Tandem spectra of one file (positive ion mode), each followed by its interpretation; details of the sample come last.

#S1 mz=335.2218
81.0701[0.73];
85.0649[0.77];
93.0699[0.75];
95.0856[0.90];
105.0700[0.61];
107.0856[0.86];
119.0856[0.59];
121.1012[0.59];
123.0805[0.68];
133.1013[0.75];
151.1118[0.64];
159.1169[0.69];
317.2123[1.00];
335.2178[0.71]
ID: Unknown. It comes off at 610 s.

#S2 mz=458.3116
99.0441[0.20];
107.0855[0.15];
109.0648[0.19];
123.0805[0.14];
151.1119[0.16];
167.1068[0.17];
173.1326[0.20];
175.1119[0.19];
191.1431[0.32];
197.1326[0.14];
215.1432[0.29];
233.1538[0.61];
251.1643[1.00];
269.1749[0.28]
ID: C24H44NO7+; most likely C24H40O7 as [M+NH4]+. No structure assigned. Likely class: Prenol lipids. It comes off at 596 s.
Peak formulas, by exact mass: m/z 269.1749 C15H25O4+ (C9H19NO3 lost) | m/z 251.1643 C15H23O3+ | m/z 233.1538 C15H21O2+ | m/z 215.1432 C15H19O+ | m/z 197.1326 C15H17+ | m/z 191.1431 C13H19O+ | m/z 175.1119 C12H15O+ | m/z 173.1326 C13H17+ | m/z 167.1068 C10H15O2+ | m/z 151.1119 C10H15O+ | m/z 109.0648 C7H9O+ | m/z 107.0855 C8H11+ | m/z 99.0441 C5H7O2+

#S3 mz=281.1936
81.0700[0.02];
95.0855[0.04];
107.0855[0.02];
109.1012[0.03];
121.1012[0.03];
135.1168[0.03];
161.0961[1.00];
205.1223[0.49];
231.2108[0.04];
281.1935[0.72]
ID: Unknown. It comes off at 609 s.

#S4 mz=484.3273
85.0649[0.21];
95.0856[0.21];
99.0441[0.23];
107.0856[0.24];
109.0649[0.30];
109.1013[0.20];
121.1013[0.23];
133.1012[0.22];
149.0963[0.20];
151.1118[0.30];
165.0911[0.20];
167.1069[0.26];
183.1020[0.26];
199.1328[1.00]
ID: C26H46NO7+; most likely C26H42O7 as [M+NH4]+. No structure assigned. It comes off at 611 s.
Peak formulas, by exact mass: m/z 199.1328 C11H19O3+ | m/z 183.1020 C10H15O3+ | m/z 167.1069 C10H15O2+ | m/z 165.0911 C10H13O2+ | m/z 151.1118 C10H15O+ | m/z 109.1013 C8H13+ | m/z 109.0649 C7H9O+ | m/z 107.0856 C8H11+ | m/z 99.0441 C5H7O2+ | m/z 95.0856 C7H11+ | m/z 85.0649 C5H9O+

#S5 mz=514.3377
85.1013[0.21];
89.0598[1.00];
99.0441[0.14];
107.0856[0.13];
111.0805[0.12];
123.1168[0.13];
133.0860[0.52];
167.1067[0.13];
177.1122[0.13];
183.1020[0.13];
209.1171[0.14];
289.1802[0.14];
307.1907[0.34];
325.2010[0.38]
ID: C27H48NO8+; most likely C27H44O8 as [M+NH4]+. No structure assigned. It comes off at 605 s.
Peak formulas, by exact mass: m/z 325.2010 C18H29O5+ (C9H19NO3 lost) | m/z 307.1907 C18H27O4+ | m/z 209.1171 C12H17O3+ | m/z 183.1020 C10H15O3+ | m/z 167.1067 C10H15O2+ | m/z 123.1168 C9H15+ | m/z 111.0805 C7H11O+ | m/z 107.0856 C8H11+ | m/z 99.0441 C5H7O2+ | m/z 85.1013 C6H13+

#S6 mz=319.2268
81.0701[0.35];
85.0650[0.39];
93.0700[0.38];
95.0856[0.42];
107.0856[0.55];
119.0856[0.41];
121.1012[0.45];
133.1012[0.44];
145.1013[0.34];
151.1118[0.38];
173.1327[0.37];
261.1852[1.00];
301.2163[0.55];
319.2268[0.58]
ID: The ion is C20H31O3+. It comes off at 598 s.
Peak formulas, by exact mass: m/z 319.2268 C20H31O3+ (precursor) | m/z 301.2163 C20H29O2+ (H2O lost) | m/z 261.1852 C17H25O2+ (C3H6O lost) | m/z 173.1327 C13H17+ (C7H14O3 lost) | m/z 151.1118 C10H15O+ (C10H16O2 lost) | m/z 119.0856 C9H11+ | m/z 107.0856 C8H11+ | m/z 95.0856 C7H11+ | m/z 93.0700 C7H9+ | m/z 85.0650 C5H9O+ | m/z 81.0701 C6H9+

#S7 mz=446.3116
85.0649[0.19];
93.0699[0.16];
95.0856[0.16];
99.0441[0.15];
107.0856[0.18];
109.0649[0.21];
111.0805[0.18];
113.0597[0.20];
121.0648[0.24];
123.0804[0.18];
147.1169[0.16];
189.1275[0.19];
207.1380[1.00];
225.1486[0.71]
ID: C23H44NO7+; most likely C23H40O7 as [M+NH4]+. No structure assigned. It comes off at 601 s.
Peak formulas, by exact mass: m/z 225.1486 C13H21O3+ | m/z 207.1380 C13H19O2+ | m/z 189.1275 C13H17O+ | m/z 147.1169 C11H15+ | m/z 121.0648 C8H9O+ | m/z 113.0597 C6H9O2+ | m/z 111.0805 C7H11O+ | m/z 109.0649 C7H9O+ | m/z 107.0856 C8H11+ | m/z 99.0441 C5H7O2+ | m/z 95.0856 C7H11+ | m/z 93.0699 C7H9+ | m/z 85.0649 C5H9O+

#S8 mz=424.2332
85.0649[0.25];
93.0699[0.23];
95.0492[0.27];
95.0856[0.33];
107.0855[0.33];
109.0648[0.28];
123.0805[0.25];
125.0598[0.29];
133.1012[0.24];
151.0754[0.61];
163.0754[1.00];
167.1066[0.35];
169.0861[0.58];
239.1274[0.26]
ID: C22H34NO7+; most likely C22H30O7 as [M+NH4]+. No structure assigned. It comes off at 602 s.
Peak formulas, by exact mass: m/z 239.1274 C13H19O4+ (C9H15NO3 lost) | m/z 169.0861 C9H13O3+ | m/z 167.1066 C10H15O2+ | m/z 163.0754 C10H11O2+ | m/z 151.0754 C9H11O2+ | m/z 125.0598 C7H9O2+ | m/z 109.0648 C7H9O+ | m/z 107.0855 C8H11+ | m/z 95.0856 C7H11+ | m/z 95.0492 C6H7O+ | m/z 93.0699 C7H9+ | m/z 85.0649 C5H9O+

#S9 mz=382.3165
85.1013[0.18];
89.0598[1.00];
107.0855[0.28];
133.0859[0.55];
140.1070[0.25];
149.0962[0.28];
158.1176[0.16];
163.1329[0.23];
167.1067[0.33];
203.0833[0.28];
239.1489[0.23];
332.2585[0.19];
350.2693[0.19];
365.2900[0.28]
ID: The ion is C19H44NO6+. It comes off at 606 s.
Peak formulas, by exact mass: m/z 365.2900 C19H41O6+ (NH3 lost) | m/z 239.1489 C10H23O6+ (C9H21N lost) | m/z 167.1067 C10H15O2+ | m/z 163.1329 C8H19O3+ | m/z 158.1176 C8H16NO2+ | m/z 107.0855 C8H11+ | m/z 89.0598 C4H9O2+ | m/z 85.1013 C6H13+

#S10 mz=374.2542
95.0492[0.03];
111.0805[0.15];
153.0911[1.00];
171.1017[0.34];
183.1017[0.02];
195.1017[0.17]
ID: C19H36NO6+; most likely C19H32O6 as [M+NH4]+. No structure assigned. It comes off at 597 s.
Peak formulas, by exact mass: m/z 195.1017 C11H15O3+ (C8H21NO3 lost) | m/z 171.1017 C9H15O3+ | m/z 153.0911 C9H13O2+ | m/z 111.0805 C7H11O+

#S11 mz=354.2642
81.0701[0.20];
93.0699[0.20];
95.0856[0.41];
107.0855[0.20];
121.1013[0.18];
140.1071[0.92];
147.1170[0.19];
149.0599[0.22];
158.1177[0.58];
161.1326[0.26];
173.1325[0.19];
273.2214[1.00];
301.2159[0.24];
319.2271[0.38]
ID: The ion is C20H36NO4+. It comes off at 592 s.
Peak formulas, by exact mass: m/z 319.2271 C20H31O3+ (H2O + NH3 lost) | m/z 301.2159 C20H29O2+ (2 H2O + NH3 lost) | m/z 273.2214 C19H29O+ (CH7NO3 lost) | m/z 173.1325 C13H17+ (C7H19NO4 lost) | m/z 161.1326 C12H17+ (C8H19NO4 lost) | m/z 158.1177 C8H16NO2+ (C12H20O2 lost) | m/z 149.0599 C9H9O2+ | m/z 147.1170 C11H15+ | m/z 107.0855 C8H11+ | m/z 95.0856 C7H11+ | m/z 93.0699 C7H9+ | m/z 81.0701 C6H9+

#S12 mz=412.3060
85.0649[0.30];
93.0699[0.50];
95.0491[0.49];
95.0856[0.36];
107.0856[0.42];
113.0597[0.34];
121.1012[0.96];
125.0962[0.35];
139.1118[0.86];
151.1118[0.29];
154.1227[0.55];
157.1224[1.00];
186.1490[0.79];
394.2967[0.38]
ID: The ion is C23H42NO5+. It comes off at 605 s.
Peak formulas, by exact mass: m/z 186.1490 C10H20NO2+ | m/z 157.1224 C9H17O2+ | m/z 154.1227 C9H16NO+ | m/z 151.1118 C10H15O+ | m/z 139.1118 C9H15O+ | m/z 125.0962 C8H13O+ | m/z 113.0597 C6H9O2+ | m/z 107.0856 C8H11+ | m/z 95.0856 C7H11+ | m/z 95.0491 C6H7O+ | m/z 93.0699 C7H9+ | m/z 85.0649 C5H9O+

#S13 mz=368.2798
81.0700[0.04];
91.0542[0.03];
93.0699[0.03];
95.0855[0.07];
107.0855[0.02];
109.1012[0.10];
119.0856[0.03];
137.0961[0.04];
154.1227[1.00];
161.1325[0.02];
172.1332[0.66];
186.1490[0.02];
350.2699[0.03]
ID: The ion is C21H38NO4+. It comes off at 603 s.
Peak formulas, by exact mass: m/z 172.1332 C9H18NO2+ (C12H20O2 lost) | m/z 154.1227 C9H16NO+ | m/z 109.1012 C8H13+ | m/z 95.0855 C7H11+

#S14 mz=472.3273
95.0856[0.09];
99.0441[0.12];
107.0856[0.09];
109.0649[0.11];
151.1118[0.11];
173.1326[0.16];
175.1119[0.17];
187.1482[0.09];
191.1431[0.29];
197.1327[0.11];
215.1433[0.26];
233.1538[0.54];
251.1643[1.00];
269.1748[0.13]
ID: C25H46NO7+; most likely C25H42O7 as [M+NH4]+. No structure assigned. It comes off at 610 s.
Peak formulas, by exact mass: m/z 269.1748 C15H25O4+ | m/z 251.1643 C15H23O3+ | m/z 233.1538 C15H21O2+ | m/z 215.1433 C15H19O+ | m/z 197.1327 C15H17+ | m/z 191.1431 C13H19O+ | m/z 187.1482 C14H19+ | m/z 175.1119 C12H15O+ | m/z 173.1326 C13H17+ | m/z 151.1118 C10H15O+ | m/z 109.0649 C7H9O+ | m/z 107.0856 C8H11+ | m/z 99.0441 C5H7O2+ | m/z 95.0856 C7H11+

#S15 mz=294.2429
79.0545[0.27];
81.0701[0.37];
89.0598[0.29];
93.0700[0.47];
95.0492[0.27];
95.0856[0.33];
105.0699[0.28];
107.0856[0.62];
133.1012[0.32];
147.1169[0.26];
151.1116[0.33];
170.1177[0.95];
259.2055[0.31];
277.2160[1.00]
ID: The ion is C18H32NO2+. It comes off at 611 s.
Peak formulas, by exact mass: m/z 277.2160 C18H29O2+ (NH3 lost) | m/z 259.2055 C18H27O+ (H2O + NH3 lost) | m/z 170.1177 C9H16NO2+ (C9H16 lost) | m/z 151.1116 C10H15O+ (C8H17NO lost) | m/z 147.1169 C11H15+ (C7H17NO2 lost) | m/z 107.0856 C8H11+ (C10H21NO2 lost) | m/z 105.0699 C8H9+ (C10H23NO2 lost) | m/z 95.0856 C7H11+ (C11H21NO2 lost) | m/z 95.0492 C6H7O+ (C12H25NO lost) | m/z 93.0700 C7H9+ | m/z 81.0701 C6H9+ | m/z 79.0545 C6H7+

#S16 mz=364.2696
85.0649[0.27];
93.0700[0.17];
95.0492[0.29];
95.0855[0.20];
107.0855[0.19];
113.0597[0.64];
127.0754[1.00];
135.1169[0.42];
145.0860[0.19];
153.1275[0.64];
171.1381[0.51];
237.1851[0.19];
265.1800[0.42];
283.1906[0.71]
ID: C18H38NO6+; most likely C18H34O6 as [M+NH4]+. No structure assigned. It comes off at 593 s.
Peak formulas, by exact mass: m/z 283.1906 C16H27O4+ (C2H11NO2 lost) | m/z 265.1800 C16H25O3+ (C2H13NO3 lost) | m/z 237.1851 C15H25O2+ (C3H13NO4 lost) | m/z 171.1381 C10H19O2+ (C8H19NO4 lost) | m/z 153.1275 C10H17O+ | m/z 135.1169 C10H15+ | m/z 127.0754 C7H11O2+ | m/z 113.0597 C6H9O2+ | m/z 107.0855 C8H11+ | m/z 95.0855 C7H11+ | m/z 95.0492 C6H7O+ | m/z 93.0700 C7H9+ | m/z 85.0649 C5H9O+

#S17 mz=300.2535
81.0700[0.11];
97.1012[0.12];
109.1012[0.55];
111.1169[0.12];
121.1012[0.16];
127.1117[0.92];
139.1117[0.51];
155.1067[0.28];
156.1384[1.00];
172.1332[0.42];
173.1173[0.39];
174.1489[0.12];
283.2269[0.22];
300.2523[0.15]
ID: The ion is C17H34NO3+. It comes off at 606 s.
Peak formulas, by exact mass: m/z 300.2523 C17H34NO3+ (precursor) | m/z 283.2269 C17H31O3+ (NH3 lost) | m/z 174.1489 C9H20NO2+ (C8H14O lost) | m/z 173.1173 C9H17O3+ (C8H17N lost) | m/z 172.1332 C9H18NO2+ (C8H16O lost) | m/z 156.1384 C9H18NO+ (C8H16O2 lost) | m/z 155.1067 C9H15O2+ (C8H19NO lost) | m/z 139.1117 C9H15O+ (C8H19NO2 lost) | m/z 127.1117 C8H15O+ (C9H19NO2 lost) | m/z 111.1169 C8H15+ (C9H19NO3 lost) | m/z 109.1012 C8H13+ (C9H21NO3 lost) | m/z 97.1012 C7H13+ | m/z 81.0700 C6H9+

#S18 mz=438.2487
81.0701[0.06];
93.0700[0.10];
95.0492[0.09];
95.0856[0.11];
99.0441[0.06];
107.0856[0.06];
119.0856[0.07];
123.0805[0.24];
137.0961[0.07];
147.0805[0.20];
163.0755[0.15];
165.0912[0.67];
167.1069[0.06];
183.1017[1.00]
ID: The ion is C23H36NO7+. It comes off at 606 s.
Peak formulas, by exact mass: m/z 183.1017 C10H15O3+ | m/z 167.1069 C10H15O2+ | m/z 165.0912 C10H13O2+ | m/z 163.0755 C10H11O2+ | m/z 147.0805 C10H11O+ | m/z 137.0961 C9H13O+ | m/z 119.0856 C9H11+ | m/z 107.0856 C8H11+ | m/z 99.0441 C5H7O2+ | m/z 95.0856 C7H11+ | m/z 95.0492 C6H7O+ | m/z 93.0700 C7H9+ | m/z 81.0701 C6H9+

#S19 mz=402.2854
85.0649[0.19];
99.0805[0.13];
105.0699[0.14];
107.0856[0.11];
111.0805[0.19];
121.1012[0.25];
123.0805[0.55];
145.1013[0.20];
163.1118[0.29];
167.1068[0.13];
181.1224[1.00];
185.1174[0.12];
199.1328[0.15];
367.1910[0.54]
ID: C21H40NO6+; most likely C21H36O6 as [M+NH4]+. No structure assigned. It comes off at 594 s.
Peak formulas, by exact mass: m/z 199.1328 C11H19O3+ | m/z 185.1174 C10H17O3+ | m/z 181.1224 C11H17O2+ | m/z 167.1068 C10H15O2+ | m/z 163.1118 C11H15O+ | m/z 111.0805 C7H11O+ | m/z 107.0856 C8H11+ | m/z 105.0699 C8H9+ | m/z 99.0805 C6H11O+ | m/z 85.0649 C5H9O+

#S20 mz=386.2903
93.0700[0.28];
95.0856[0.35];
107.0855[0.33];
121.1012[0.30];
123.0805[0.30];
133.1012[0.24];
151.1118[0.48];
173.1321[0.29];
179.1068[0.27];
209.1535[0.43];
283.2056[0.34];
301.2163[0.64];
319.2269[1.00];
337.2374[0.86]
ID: The ion is C21H40NO5+. It comes off at 611 s.
Peak formulas, by exact mass: m/z 337.2374 C20H33O4+ (CH7NO lost) | m/z 319.2269 C20H31O3+ (CH9NO2 lost) | m/z 301.2163 C20H29O2+ (CH11NO3 lost) | m/z 283.2056 C20H27O+ (CH13NO4 lost) | m/z 209.1535 C13H21O2+ (C8H19NO3 lost) | m/z 179.1068 C11H15O2+ | m/z 173.1321 C13H17+ | m/z 151.1118 C10H15O+ | m/z 107.0855 C8H11+ | m/z 95.0856 C7H11+ | m/z 93.0700 C7H9+

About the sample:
Source given for the study: environmental samples
Acquired on: Q Exactive
Preparation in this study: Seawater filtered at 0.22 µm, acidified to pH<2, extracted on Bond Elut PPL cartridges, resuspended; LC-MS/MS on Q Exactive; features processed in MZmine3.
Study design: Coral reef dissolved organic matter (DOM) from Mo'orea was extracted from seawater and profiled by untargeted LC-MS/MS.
Material: seawater DOM (PPL extract)
Method: Q Exactive LC-MS/MS, PPL extract
Setting: coral reef, Mo'orea
Title: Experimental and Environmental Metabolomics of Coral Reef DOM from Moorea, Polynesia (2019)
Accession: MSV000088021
